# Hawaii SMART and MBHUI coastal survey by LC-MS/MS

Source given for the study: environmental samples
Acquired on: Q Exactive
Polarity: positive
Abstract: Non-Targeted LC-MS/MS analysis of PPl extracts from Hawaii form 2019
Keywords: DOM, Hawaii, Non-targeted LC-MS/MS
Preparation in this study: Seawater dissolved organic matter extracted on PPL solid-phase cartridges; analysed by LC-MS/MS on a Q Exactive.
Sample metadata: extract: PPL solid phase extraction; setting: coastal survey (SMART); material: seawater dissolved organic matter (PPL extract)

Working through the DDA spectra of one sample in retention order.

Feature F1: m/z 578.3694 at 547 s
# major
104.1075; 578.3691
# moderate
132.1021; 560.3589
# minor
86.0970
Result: Ion formula probably C32H52NO8+. (p = 0.52).
Peak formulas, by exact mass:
- 86.0970 C5H12N+
- 104.1075 C5H14NO+
- 132.1021 C6H14NO2+
- 560.3589 C32H50NO7+ loss of H2O
- 578.3691 C32H52NO8+ (precursor)

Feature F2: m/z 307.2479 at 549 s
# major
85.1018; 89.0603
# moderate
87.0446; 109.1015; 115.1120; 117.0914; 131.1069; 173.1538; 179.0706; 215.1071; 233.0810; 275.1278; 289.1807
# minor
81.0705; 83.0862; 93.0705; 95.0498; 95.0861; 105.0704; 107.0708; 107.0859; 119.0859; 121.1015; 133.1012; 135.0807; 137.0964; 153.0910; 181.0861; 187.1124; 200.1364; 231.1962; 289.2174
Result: Likely formula C16H34O5 ([M+H]+, ion C16H35O5+). (p = 0.95).
Peak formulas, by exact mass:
- 85.1018 C6H13+
- 87.0446 C4H7O2+
- 89.0603 C4H9O2+
- 95.0861 C7H11+
- 107.0859 C8H11+
- 109.1015 C8H13+ loss of C8H22O5
- 115.1120 C7H15O+ loss of C9H20O4
- 117.0914 C6H13O2+ loss of C10H22O3
- 131.1069 C7H15O2+ loss of C9H20O3
- 173.1538 C10H21O2+ loss of C6H14O3
Possible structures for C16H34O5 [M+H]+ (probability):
- CCCCCCCCOCCOCCOCCOCCO (0.13)
- 1-[2-[2-[2-(2-ethoxyethoxy)ethoxy]ethoxy]ethoxy]hexane, CCCCCCOCCOCCOCCOCCOCC (0.04)
- other (0.83)

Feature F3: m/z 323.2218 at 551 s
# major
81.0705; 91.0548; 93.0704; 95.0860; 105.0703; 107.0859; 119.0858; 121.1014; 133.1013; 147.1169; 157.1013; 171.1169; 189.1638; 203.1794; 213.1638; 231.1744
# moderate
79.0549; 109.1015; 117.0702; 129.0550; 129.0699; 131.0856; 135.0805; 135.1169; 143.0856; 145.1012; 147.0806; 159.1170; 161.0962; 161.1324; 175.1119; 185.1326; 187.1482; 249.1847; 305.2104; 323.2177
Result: Composition C19H31O4+; not identified further. (p = 1.00).
Peak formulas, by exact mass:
- 79.0549 C6H7+
- 81.0705 C6H9+
- 91.0548 C7H7+
- 93.0704 C7H9+
- 95.0860 C7H11+
- 105.0703 C8H9+
- 107.0859 C8H11+
- 109.1015 C8H13+
- 117.0702 C9H9+
- 119.0858 C9H11+
- 121.1014 C9H13+
- 129.0550 C6H9O3+ loss of C13H22O
- 129.0699 C10H9+ loss of C9H22O4
- 131.0856 C10H11+ loss of C9H20O4
- 133.1013 C10H13+ loss of C9H18O4
- 135.0805 C9H11O+ loss of C10H20O3
- 135.1169 C10H15+ loss of C9H16O4
- 143.0856 C11H11+ loss of C8H20O4
- 145.1012 C11H13+ loss of C8H18O4
- 147.0806 C10H11O+ loss of C9H20O3
- 147.1169 C11H15+ loss of C8H16O4
- 157.1013 C12H13+ loss of C7H18O4
- 159.1170 C12H15+ loss of C7H16O4
- 161.0962 C11H13O+ loss of C8H18O3
- 161.1324 C12H17+ loss of C7H14O4
- 171.1169 C13H15+ loss of C6H16O4
- 175.1119 C12H15O+ loss of C7H16O3
- 187.1482 C14H19+ loss of C5H12O4
- 189.1638 C14H21+ loss of C5H10O4
- 203.1794 C15H23+ loss of C4H8O4
- 213.1638 C16H21+ loss of C3H10O4
- 231.1744 C16H23O+ loss of C3H8O3
- 249.1847 C16H25O2+ loss of C3H6O2

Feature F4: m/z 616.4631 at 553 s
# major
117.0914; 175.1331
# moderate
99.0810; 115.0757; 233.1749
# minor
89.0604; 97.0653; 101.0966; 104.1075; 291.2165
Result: PPG (10), CC(O)COC(C)COC(C)COC(C)COC(C)COC(C)COC(C)COC(C)COC(C)COC(C)CO or a close isomer (C30H62O11, [M+NH4]+). (p = 0.95).
Peak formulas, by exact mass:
- 99.0810 C6H11O+
- 101.0966 C6H13O+
- 115.0757 C6H11O2+
- 117.0914 C6H13O2+
- 175.1331 C9H19O3+
- 233.1749 C12H25O4+
Possible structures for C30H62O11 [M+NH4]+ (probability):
- PPG (10), CC(O)COC(C)COC(C)COC(C)COC(C)COC(C)COC(C)COC(C)COC(C)COC(C)CO (0.48)
- CC(O)COC(C)COC(C)COC(C)COC(C)COCC(C)OCC(C)OCC(C)OCC(C)OCC(C)O (0.10)
- other (0.42)

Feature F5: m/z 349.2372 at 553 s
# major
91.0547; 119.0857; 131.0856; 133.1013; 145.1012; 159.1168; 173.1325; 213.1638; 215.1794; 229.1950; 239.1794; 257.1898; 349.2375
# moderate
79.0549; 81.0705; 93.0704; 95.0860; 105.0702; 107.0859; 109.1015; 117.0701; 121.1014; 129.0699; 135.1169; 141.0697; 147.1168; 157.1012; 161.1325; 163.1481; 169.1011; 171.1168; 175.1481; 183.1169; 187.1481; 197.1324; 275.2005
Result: Composition C21H33O4+; not identified further. (p = 1.00).
Peak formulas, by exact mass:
- 79.0549 C6H7+
- 81.0705 C6H9+
- 91.0547 C7H7+
- 93.0704 C7H9+
- 95.0860 C7H11+
- 105.0702 C8H9+
- 107.0859 C8H11+
- 109.1015 C8H13+
- 117.0701 C9H9+
- 119.0857 C9H11+
- 121.1014 C9H13+
- 129.0699 C10H9+
- 131.0856 C10H11+
- 133.1013 C10H13+
- 135.1169 C10H15+
- 141.0697 C11H9+
- 145.1012 C11H13+
- 147.1168 C11H15+
- 157.1012 C12H13+ loss of C9H20O4
- 159.1168 C12H15+ loss of C9H18O4
- 161.1325 C12H17+ loss of C9H16O4
- 163.1481 C12H19+ loss of C9H14O4
- 169.1011 C13H13+ loss of C8H20O4
- 171.1168 C13H15+ loss of C8H18O4
- 173.1325 C13H17+ loss of C8H16O4
- 175.1481 C13H19+ loss of C8H14O4
- 183.1169 C14H15+ loss of C7H18O4
- 187.1481 C14H19+ loss of C7H14O4
- 213.1638 C16H21+ loss of C5H12O4
- 215.1794 C16H23+ loss of C5H10O4
- 229.1950 C17H25+ loss of C4H8O4
- 239.1794 C18H23+ loss of C3H10O4
- 257.1898 C18H25O+ loss of C3H8O3
- 275.2005 C18H27O2+ loss of C3H6O2
- 349.2375 C21H33O4+ (precursor)

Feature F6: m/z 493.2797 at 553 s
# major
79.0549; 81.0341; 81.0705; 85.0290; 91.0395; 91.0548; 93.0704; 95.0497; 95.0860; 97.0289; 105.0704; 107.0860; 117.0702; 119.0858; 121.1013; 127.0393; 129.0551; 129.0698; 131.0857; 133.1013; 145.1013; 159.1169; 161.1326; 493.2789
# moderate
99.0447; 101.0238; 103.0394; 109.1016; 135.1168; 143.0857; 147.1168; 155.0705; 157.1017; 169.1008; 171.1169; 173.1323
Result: Composition C27H41O8+; not identified further. (p = 0.97).
Peak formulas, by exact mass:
- 79.0549 C6H7+
- 81.0341 C5H5O+
- 81.0705 C6H9+
- 85.0290 C4H5O2+
- 91.0395 C3H7O3+
- 91.0548 C7H7+
- 93.0704 C7H9+
- 95.0497 C6H7O+
- 95.0860 C7H11+
- 97.0289 C5H5O2+
- 99.0447 C5H7O2+
- 101.0238 C4H5O3+
- 103.0394 C4H7O3+
- 105.0704 C8H9+
- 107.0860 C8H11+
- 109.1016 C8H13+
- 117.0702 C9H9+
- 119.0858 C9H11+
- 121.1013 C9H13+
- 127.0393 C6H7O3+
- 129.0551 C6H9O3+
- 129.0698 C10H9+
- 131.0857 C10H11+
- 133.1013 C10H13+
- 135.1168 C10H15+
- 143.0857 C11H11+
- 145.1013 C11H13+
- 147.1168 C11H15+
- 155.0705 C8H11O3+
- 157.1017 C12H13+
- 159.1169 C12H15+
- 161.1326 C12H17+
- 169.1008 C13H13+
- 171.1169 C13H15+
- 173.1323 C13H17+
- 493.2789 C27H41O8+ (precursor)

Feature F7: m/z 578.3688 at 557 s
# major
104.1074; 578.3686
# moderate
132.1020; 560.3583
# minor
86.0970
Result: Ion formula probably C32H52NO8+. (p = 0.52).
Peak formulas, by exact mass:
- 104.1074 C5H14NO+
- 132.1020 C6H14NO2+
- 560.3583 C32H50NO7+ loss of H2O
- 578.3686 C32H52NO8+ (precursor)

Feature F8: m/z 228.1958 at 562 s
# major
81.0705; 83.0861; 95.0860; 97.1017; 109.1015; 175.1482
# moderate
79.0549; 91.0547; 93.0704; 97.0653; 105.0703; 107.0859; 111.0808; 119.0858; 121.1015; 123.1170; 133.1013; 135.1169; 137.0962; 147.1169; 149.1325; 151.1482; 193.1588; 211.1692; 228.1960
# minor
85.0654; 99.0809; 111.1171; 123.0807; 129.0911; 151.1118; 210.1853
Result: Composition C13H26NO2+; not identified further. (p = 1.00).
Peak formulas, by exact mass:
- 79.0549 C6H7+ loss of C7H19NO2
- 81.0705 C6H9+ loss of C7H17NO2
- 83.0861 C6H11+ loss of C7H15NO2
- 85.0654 C5H9O+ loss of C8H17NO
- 91.0547 C7H7+ loss of C6H19NO2
- 93.0704 C7H9+ loss of C6H17NO2
- 95.0860 C7H11+ loss of C6H15NO2
- 97.0653 C6H9O+ loss of C7H17NO
- 97.1017 C7H13+ loss of C6H13NO2
- 105.0703 C8H9+ loss of C5H17NO2
- 107.0859 C8H11+ loss of C5H15NO2
- 109.1015 C8H13+ loss of C5H13NO2
- 111.0808 C7H11O+ loss of C6H15NO
- 111.1171 C8H15+ loss of C5H11NO2
- 119.0858 C9H11+ loss of C4H15NO2
- 121.1015 C9H13+ loss of C4H13NO2
- 123.0807 C8H11O+ loss of C5H15NO
- 123.1170 C9H15+ loss of C4H11NO2
- 133.1013 C10H13+ loss of C3H13NO2
- 135.1169 C10H15+ loss of C3H11NO2
- 147.1169 C11H15+ loss of C2H11NO2
- 149.1325 C11H17+ loss of C2H9NO2
- 151.1118 C10H15O+ loss of C3H11NO
- 151.1482 C11H19+ loss of C2H7NO2
- 175.1482 C13H19+ loss of 2 H2O + NH3
- 193.1588 C13H21O+ loss of H2O + NH3
- 210.1853 C13H24NO+ loss of H2O
- 211.1692 C13H23O2+ loss of NH3
- 228.1960 C13H26NO2+ (precursor)

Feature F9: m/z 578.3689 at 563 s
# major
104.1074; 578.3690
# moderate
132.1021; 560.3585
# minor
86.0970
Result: Ion formula probably C32H52NO8+. (p = 0.52).
Peak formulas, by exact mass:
- 104.1074 C5H14NO+
- 132.1021 C6H14NO2+
- 560.3585 C32H50NO7+ loss of H2O
- 578.3690 C32H52NO8+ (precursor)

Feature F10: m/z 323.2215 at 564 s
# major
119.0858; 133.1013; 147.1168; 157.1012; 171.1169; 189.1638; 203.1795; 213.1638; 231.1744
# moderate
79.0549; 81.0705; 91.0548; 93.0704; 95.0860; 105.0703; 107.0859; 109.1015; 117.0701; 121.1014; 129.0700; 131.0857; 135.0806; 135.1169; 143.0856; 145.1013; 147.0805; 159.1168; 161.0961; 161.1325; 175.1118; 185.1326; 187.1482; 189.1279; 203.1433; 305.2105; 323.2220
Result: Composition C19H31O4+; not identified further. (p = 1.00).
Peak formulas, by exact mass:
- 79.0549 C6H7+
- 81.0705 C6H9+
- 91.0548 C7H7+
- 93.0704 C7H9+
- 95.0860 C7H11+
- 105.0703 C8H9+
- 107.0859 C8H11+
- 109.1015 C8H13+
- 117.0701 C9H9+
- 119.0858 C9H11+
- 121.1014 C9H13+
- 129.0700 C10H9+ loss of C9H22O4
- 131.0857 C10H11+ loss of C9H20O4
- 133.1013 C10H13+ loss of C9H18O4
- 135.0806 C9H11O+ loss of C10H20O3
- 135.1169 C10H15+ loss of C9H16O4
- 143.0856 C11H11+ loss of C8H20O4
- 145.1013 C11H13+ loss of C8H18O4
- 147.0805 C10H11O+ loss of C9H20O3
- 147.1168 C11H15+ loss of C8H16O4
- 157.1012 C12H13+ loss of C7H18O4
- 159.1168 C12H15+ loss of C7H16O4
- 161.0961 C11H13O+ loss of C8H18O3
- 161.1325 C12H17+ loss of C7H14O4
- 171.1169 C13H15+ loss of C6H16O4
- 175.1118 C12H15O+ loss of C7H16O3
- 187.1482 C14H19+ loss of C5H12O4
- 189.1279 C13H17O+ loss of C6H14O3
- 189.1638 C14H21+ loss of C5H10O4
- 203.1433 C14H19O+ loss of C5H12O3
- 203.1795 C15H23+ loss of C4H8O4
- 213.1638 C16H21+ loss of C3H10O4
- 231.1744 C16H23O+ loss of C3H8O3
- 323.2220 C19H31O4+ (precursor)

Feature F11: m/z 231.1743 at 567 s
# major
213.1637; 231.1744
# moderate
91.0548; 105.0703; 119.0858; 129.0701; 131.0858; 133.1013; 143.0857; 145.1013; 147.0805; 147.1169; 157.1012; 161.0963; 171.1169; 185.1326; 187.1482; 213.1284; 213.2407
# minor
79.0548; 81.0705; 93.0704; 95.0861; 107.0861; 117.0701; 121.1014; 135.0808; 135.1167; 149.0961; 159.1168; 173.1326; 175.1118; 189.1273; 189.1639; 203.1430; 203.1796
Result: Composition C16H23O+; not identified further. (p = 1.00).
Peak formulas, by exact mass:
- 79.0548 C6H7+ loss of C10H16O
- 81.0705 C6H9+ loss of C10H14O
- 91.0548 C7H7+ loss of C9H16O
- 93.0704 C7H9+ loss of C9H14O
- 95.0861 C7H11+ loss of C9H12O
- 105.0703 C8H9+ loss of C8H14O
- 107.0861 C8H11+ loss of C8H12O
- 117.0701 C9H9+ loss of C7H14O
- 119.0858 C9H11+ loss of C7H12O
- 121.1014 C9H13+ loss of C7H10O
- 129.0701 C10H9+ loss of C6H14O
- 131.0858 C10H11+ loss of C6H12O
- 133.1013 C10H13+ loss of C6H10O
- 135.0808 C9H11O+ loss of C7H12
- 135.1167 C10H15+ loss of C6H8O
- 143.0857 C11H11+ loss of C5H12O
- 145.1013 C11H13+ loss of C5H10O
- 147.0805 C10H11O+ loss of C6H12
- 147.1169 C11H15+ loss of C5H8O
- 149.0961 C10H13O+ loss of C6H10
- 157.1012 C12H13+ loss of C4H10O
- 159.1168 C12H15+ loss of C4H8O
- 161.0963 C11H13O+ loss of C5H10
- 171.1169 C13H15+ loss of C3H8O
- 173.1326 C13H17+ loss of C3H6O
- 175.1118 C12H15O+ loss of C4H8
- 185.1326 C14H17+ loss of C2H6O
- 187.1482 C14H19+ loss of C2H4O
- 189.1273 C13H17O+ loss of C3H6
- 189.1639 C14H21+ loss of C2H2O
- 203.1430 C14H19O+ loss of C2H4
- 203.1796 C15H23+ loss of CO
- 213.1637 C16H21+ loss of H2O
- 231.1744 C16H23O+ (precursor)

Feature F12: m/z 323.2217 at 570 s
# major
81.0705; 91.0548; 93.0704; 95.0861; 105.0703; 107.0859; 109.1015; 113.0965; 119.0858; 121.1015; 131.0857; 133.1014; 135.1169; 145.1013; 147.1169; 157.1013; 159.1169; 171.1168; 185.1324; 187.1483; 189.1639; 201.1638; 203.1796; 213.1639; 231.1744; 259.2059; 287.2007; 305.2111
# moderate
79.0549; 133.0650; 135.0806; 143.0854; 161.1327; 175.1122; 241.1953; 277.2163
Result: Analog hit: Verrucarol | CC1=CC2OC3CC(O)C(C)(C2(CO)CC1)C31CO1 | [M+H]+ | delta +56.0626 | +C4H8. 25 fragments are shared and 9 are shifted. So [M+H]+ of C19H30O4. The formula is firmer than the structure.
Peak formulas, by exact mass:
- 79.0549 C6H7+
- 81.0705 C6H9+
- 91.0548 C7H7+
- 93.0704 C7H9+
- 95.0861 C7H11+
- 105.0703 C8H9+
- 107.0859 C8H11+
- 109.1015 C8H13+
- 119.0858 C9H11+
- 121.1015 C9H13+
- 131.0857 C10H11+ loss of C9H20O4
- 133.0650 C9H9O+ loss of C10H22O3
- 133.1014 C10H13+ loss of C9H18O4
- 135.0806 C9H11O+ loss of C10H20O3
- 135.1169 C10H15+ loss of C9H16O4
- 143.0854 C11H11+ loss of C8H20O4
- 145.1013 C11H13+ loss of C8H18O4
- 147.1169 C11H15+ loss of C8H16O4
- 157.1013 C12H13+ loss of C7H18O4
- 159.1169 C12H15+ loss of C7H16O4
- 161.1327 C12H17+ loss of C7H14O4
- 171.1168 C13H15+ loss of C6H16O4
- 175.1122 C12H15O+ loss of C7H16O3
- 187.1483 C14H19+ loss of C5H12O4
- 189.1639 C14H21+ loss of C5H10O4
- 201.1638 C15H21+ loss of C4H10O4
- 203.1796 C15H23+ loss of C4H8O4
- 213.1639 C16H21+ loss of C3H10O4
- 231.1744 C16H23O+ loss of C3H8O3
- 241.1953 C18H25+ loss of CH6O4
- 259.2059 C18H27O+ loss of CH2O2 + H2O
- 287.2007 C19H27O2+ loss of 2 H2O
- 305.2111 C19H29O3+ loss of H2O

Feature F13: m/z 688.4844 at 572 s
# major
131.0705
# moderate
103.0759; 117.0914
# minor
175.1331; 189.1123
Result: Likely formula C33H66O13 ([M+NH4]+, ion C33H70NO13+). (p = 0.98).
Peak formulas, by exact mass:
- 103.0759 C5H11O2+
- 117.0914 C6H13O2+
- 131.0705 C6H11O3+
- 175.1331 C9H19O3+
- 189.1123 C9H17O4+
Possible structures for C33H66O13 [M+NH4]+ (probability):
- CC(O)COC(C)COC(C)COC(C)COC(C)COC(C)COC(C)COC(C)COC(C)COC(C)COC(C)C(=O)O (in silico) (0.12)
- CC(O)COC(C)COC(C)COC(C)COC(C)COC(C)COC(C)COC(C)COC(C)COC(C)COCCC(=O)O (0.06)
- other (0.82)

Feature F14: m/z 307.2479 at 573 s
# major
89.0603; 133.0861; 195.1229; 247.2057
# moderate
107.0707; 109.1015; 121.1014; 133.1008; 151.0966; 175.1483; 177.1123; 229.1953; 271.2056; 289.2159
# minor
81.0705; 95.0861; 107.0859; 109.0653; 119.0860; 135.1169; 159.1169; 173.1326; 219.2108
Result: Likely formula C16H34O5 ([M+H]+, ion C16H35O5+). (p = 0.95).
Peak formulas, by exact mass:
- 89.0603 C4H9O2+
- 95.0861 C7H11+
- 107.0707 C4H11O3+
- 107.0859 C8H11+
- 109.1015 C8H13+ loss of C8H22O5
- 121.1014 C9H13+ loss of C7H22O5
- 133.0861 C6H13O3+ loss of C10H22O2
- 133.1008 C10H13+ loss of C6H22O5
- 151.0966 C6H15O4+ loss of C10H20O
- 175.1483 C13H19+ loss of C3H16O5
- 177.1123 C8H17O4+ loss of C8H18O
- 195.1229 C8H19O5+ loss of C8H16
Possible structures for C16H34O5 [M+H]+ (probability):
- CCCCCCCCOCCOCCOCCOCCO (0.28)
- other (0.72)

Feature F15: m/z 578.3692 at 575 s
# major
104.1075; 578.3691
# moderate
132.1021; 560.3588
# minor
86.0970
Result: Ion formula probably C32H52NO8+. (p = 0.52).
Peak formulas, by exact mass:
- 86.0970 C5H12N+
- 104.1075 C5H14NO+
- 132.1021 C6H14NO2+
- 560.3588 C32H50NO7+ loss of H2O
- 578.3691 C32H52NO8+ (precursor)

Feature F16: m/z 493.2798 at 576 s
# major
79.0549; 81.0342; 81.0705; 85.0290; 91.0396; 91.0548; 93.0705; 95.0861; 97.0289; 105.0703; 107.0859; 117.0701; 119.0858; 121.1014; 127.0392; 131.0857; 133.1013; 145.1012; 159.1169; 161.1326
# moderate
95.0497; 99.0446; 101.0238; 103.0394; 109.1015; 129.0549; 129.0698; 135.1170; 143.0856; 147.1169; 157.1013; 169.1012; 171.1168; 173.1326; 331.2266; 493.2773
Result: Composition C27H41O8+; not identified further. (p = 0.97).
Peak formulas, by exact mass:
- 79.0549 C6H7+
- 81.0342 C5H5O+
- 81.0705 C6H9+
- 85.0290 C4H5O2+
- 91.0396 C3H7O3+
- 91.0548 C7H7+
- 93.0705 C7H9+
- 95.0497 C6H7O+
- 95.0861 C7H11+
- 97.0289 C5H5O2+
- 99.0446 C5H7O2+
- 101.0238 C4H5O3+
- 103.0394 C4H7O3+
- 105.0703 C8H9+
- 107.0859 C8H11+
- 109.1015 C8H13+
- 117.0701 C9H9+
- 119.0858 C9H11+
- 121.1014 C9H13+
- 127.0392 C6H7O3+
- 129.0549 C6H9O3+
- 129.0698 C10H9+
- 131.0857 C10H11+
- 133.1013 C10H13+
- 135.1170 C10H15+
- 143.0856 C11H11+
- 145.1012 C11H13+
- 147.1169 C11H15+
- 157.1013 C12H13+
- 159.1169 C12H15+
- 161.1326 C12H17+
- 169.1012 C13H13+
- 171.1168 C13H15+
- 173.1326 C13H17+
- 493.2773 C27H41O8+ (precursor)

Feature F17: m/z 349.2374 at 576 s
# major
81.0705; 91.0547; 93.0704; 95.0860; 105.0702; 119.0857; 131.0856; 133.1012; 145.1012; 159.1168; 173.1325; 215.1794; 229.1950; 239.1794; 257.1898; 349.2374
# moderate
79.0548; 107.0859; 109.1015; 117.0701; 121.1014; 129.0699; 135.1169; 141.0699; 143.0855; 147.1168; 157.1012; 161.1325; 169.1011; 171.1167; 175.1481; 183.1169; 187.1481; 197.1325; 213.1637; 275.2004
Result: Composition C21H33O4+; not identified further. (p = 1.00).
Peak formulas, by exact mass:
- 79.0548 C6H7+
- 81.0705 C6H9+
- 91.0547 C7H7+
- 93.0704 C7H9+
- 95.0860 C7H11+
- 105.0702 C8H9+
- 107.0859 C8H11+
- 109.1015 C8H13+
- 117.0701 C9H9+
- 119.0857 C9H11+
- 121.1014 C9H13+
- 129.0699 C10H9+
- 131.0856 C10H11+
- 133.1012 C10H13+
- 135.1169 C10H15+
- 141.0699 C11H9+
- 143.0855 C11H11+
- 145.1012 C11H13+
- 147.1168 C11H15+
- 157.1012 C12H13+ loss of C9H20O4
- 159.1168 C12H15+ loss of C9H18O4
- 161.1325 C12H17+ loss of C9H16O4
- 169.1011 C13H13+ loss of C8H20O4
- 171.1167 C13H15+ loss of C8H18O4
- 173.1325 C13H17+ loss of C8H16O4
- 175.1481 C13H19+ loss of C8H14O4
- 183.1169 C14H15+ loss of C7H18O4
- 187.1481 C14H19+ loss of C7H14O4
- 213.1637 C16H21+ loss of C5H12O4
- 215.1794 C16H23+ loss of C5H10O4
- 229.1950 C17H25+ loss of C4H8O4
- 239.1794 C18H23+ loss of C3H10O4
- 257.1898 C18H25O+ loss of C3H8O3
- 275.2004 C18H27O2+ loss of C3H6O2
- 349.2374 C21H33O4+ (precursor)

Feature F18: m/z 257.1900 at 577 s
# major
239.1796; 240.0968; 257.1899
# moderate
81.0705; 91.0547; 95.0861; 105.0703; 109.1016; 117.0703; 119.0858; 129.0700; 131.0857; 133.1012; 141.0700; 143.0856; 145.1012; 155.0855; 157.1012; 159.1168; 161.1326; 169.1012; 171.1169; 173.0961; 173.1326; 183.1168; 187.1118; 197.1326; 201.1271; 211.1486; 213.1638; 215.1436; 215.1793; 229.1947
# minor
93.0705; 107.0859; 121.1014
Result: Composition C18H25O+; not identified further. (p = 1.00).
Peak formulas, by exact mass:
- 81.0705 C6H9+ loss of C12H16O
- 91.0547 C7H7+ loss of C11H18O
- 93.0705 C7H9+ loss of C11H16O
- 95.0861 C7H11+ loss of C11H14O
- 105.0703 C8H9+ loss of C10H16O
- 107.0859 C8H11+ loss of C10H14O
- 109.1016 C8H13+ loss of C10H12O
- 117.0703 C9H9+ loss of C9H16O
- 119.0858 C9H11+ loss of C9H14O
- 121.1014 C9H13+ loss of C9H12O
- 129.0700 C10H9+ loss of C8H16O
- 131.0857 C10H11+ loss of C8H14O
- 133.1012 C10H13+ loss of C8H12O
- 141.0700 C11H9+ loss of C7H16O
- 143.0856 C11H11+ loss of C7H14O
- 145.1012 C11H13+ loss of C7H12O
- 155.0855 C12H11+ loss of C6H14O
- 157.1012 C12H13+ loss of C6H12O
- 159.1168 C12H15+ loss of C6H10O
- 161.1326 C12H17+ loss of C6H8O
- 169.1012 C13H13+ loss of C5H12O
- 171.1169 C13H15+ loss of C5H10O
- 173.0961 C12H13O+ loss of C6H12
- 173.1326 C13H17+ loss of C5H8O
- 183.1168 C14H15+ loss of C4H10O
- 187.1118 C13H15O+ loss of C5H10
- 197.1326 C15H17+ loss of C3H8O
- 201.1271 C14H17O+ loss of C4H8
- 211.1486 C16H19+ loss of C2H6O
- 213.1638 C16H21+ loss of C2H4O
- 215.1436 C15H19O+ loss of C3H6
- 215.1793 C16H23+ loss of C2H2O
- 239.1796 C18H23+ loss of H2O
- 257.1899 C18H25O+ (precursor)
